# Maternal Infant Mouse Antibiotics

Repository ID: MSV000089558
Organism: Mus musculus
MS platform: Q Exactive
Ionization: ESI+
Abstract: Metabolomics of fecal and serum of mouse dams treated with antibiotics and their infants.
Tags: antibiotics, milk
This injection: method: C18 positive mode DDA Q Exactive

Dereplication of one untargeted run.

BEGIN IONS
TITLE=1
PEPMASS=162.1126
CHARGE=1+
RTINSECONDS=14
57.034 1
60.081 22 C3H10N+
61.029 3 C2H5O2+
61.085 1
69.034 1
73.029 1 C3H5O2+
85.029 9 C4H5O2+
91.039 1 C3H7O3+
97.029 1
102.091 7 C5H12NO+
103.039 27 C4H7O3+
104.042 1
162.113 100 C7H16NO3+ (precursor)
END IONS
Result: Composition C7H16NO3+; not identified further. Estimated probability 1.00.

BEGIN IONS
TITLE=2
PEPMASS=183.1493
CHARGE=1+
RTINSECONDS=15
55.055 1
57.070 9 C4H9+
60.081 2
72.081 100 C4H10N+
73.084 4
85.065 1
86.097 11 C5H12N+
100.076 2
125.000 7
125.021 2
156.139 7 C9H18NO+
166.050 1
END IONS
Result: Likely formula C10H18N2O ([M+H]+, ion C10H19N2O+). Estimated probability 0.96.

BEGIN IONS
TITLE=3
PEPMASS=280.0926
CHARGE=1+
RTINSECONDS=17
86.097 16 C5H12N+
104.107 86 C5H14NO+ choline
105.111 5
146.982 1
162.113 4 C7H16NO3+
221.019 100 C5H11NaO6P+ (piece *CCOP(=O)([O-])OCC(O)CO)
222.021 5
280.092 43 C8H20NNaO6P+ (precursor)
END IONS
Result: Best structure, with high confidence: Glycero-3-phosphocholine, C[N+](C)(C)CCOP(=O)([O-])OCC(O)CO (C8H20NO6P, [M+Na]+). Likely class: Glycerophospholipids. Estimated probability 0.98.
Structure candidates for C8H20NO6P [M+Na]+, most likely first: Glycero-3-phosphocholine, C[N+](C)(C)CCOP(=O)([O-])OCC(O)CO 98%; something else 2%

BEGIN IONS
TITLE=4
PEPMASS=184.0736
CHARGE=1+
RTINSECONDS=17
57.070 3
60.081 11 C3H10N+
71.073 2
72.081 42 C4H10N+
73.084 3
86.097 57 C5H12N+
87.100 3
98.984 2 H4O4P+
100.076 1
104.107 1 C5H14NO+
125.000 38 C2H6O4P+
126.003 1
148.039 1
156.139 3
166.050 2
184.074 100 C5H15NO4P+ (precursor)
END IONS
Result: Tentative: Phosphocholine (C5H14NO4P, [M+H]+), C[N+](C)(C)CCOP(=O)([O-])O, or a close isomer. Belongs to Organonitrogen compounds.

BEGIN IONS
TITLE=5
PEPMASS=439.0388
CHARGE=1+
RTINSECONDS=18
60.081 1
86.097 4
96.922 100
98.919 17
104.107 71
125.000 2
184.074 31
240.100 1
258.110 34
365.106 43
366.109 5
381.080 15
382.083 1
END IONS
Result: No annotation.

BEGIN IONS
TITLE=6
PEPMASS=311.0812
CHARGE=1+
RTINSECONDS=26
68.050 4
92.050 15 C6H6N+
108.044 40 C6H6NO+
110.060 3 C6H8NO+
127.050 2 C5H7N2O2+
154.061 3 C6H8N3O2+
155.069 5
156.012 72 C6H6NO2S+
156.077 83 C6H10N3O2+
157.015 4
157.080 5
158.007 2
173.059 4
218.023 13 C6H8N3O4S+
230.080 3
245.104 19 C12H13N4O2+
246.107 3
311.081 100 C12H15N4O4S+ (precursor)
END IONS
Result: Neutral formula C12H14N4O4S ([M+H]+); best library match Sulfadimethoxine, SMILES O(C)c1cc(NS(=O)(=O)c2ccc(N)cc2)nc(OC)n1. The isomer Sulfadoxine (COc1ncnc(NS(=O)(=O)c2ccc(N)cc2)c1OC) fits about as well. Compound class: Benzene and substituted derivatives.

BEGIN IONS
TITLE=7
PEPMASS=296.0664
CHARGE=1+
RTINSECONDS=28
86.097 14 C5H12N+
104.107 100 C5H14NO+ choline
105.110 3
114.092 5 C6H12NO+
136.062 2
164.094 1
236.993 28 C5H11KO6P+ (piece *CCOP(=O)([O-])OCC(O)CO)
237.996 2
238.991 2
296.066 25 C8H20KNO6P+ (precursor)
END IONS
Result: Best structure, with high confidence: Glycero-3-phosphocholine, C[N+](C)(C)CCOP(=O)([O-])OCC(O)CO (C8H20NO6P, [M+K]+). Likely class: Glycerophospholipids. Estimated probability 0.95.
Structure candidates for C8H20NO6P [M+K]+, most likely first: Glycero-3-phosphocholine, C[N+](C)(C)CCOP(=O)([O-])OCC(O)CO 95%; something else 5%

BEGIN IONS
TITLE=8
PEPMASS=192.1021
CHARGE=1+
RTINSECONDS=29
58.066 4 C3H8N+
59.050 2 C3H7O+
73.029 1 C3H5O2+
76.040 2 C2H6NO2+
84.960 2
90.948 2
91.054 2 C7H7+
93.070 1 C7H9+
105.070 1 C8H9+
123.965 1
126.116 1
128.020 1
128.951 2
133.065 2 C9H9O+
135.044 7 C8H7O2+
146.060 2 C9H8NO+
150.092 2 C9H12NO+
192.102 100 C11H14NO2+ (precursor)
END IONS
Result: Composition C11H14NO2+; not identified further. Estimated probability 0.95.
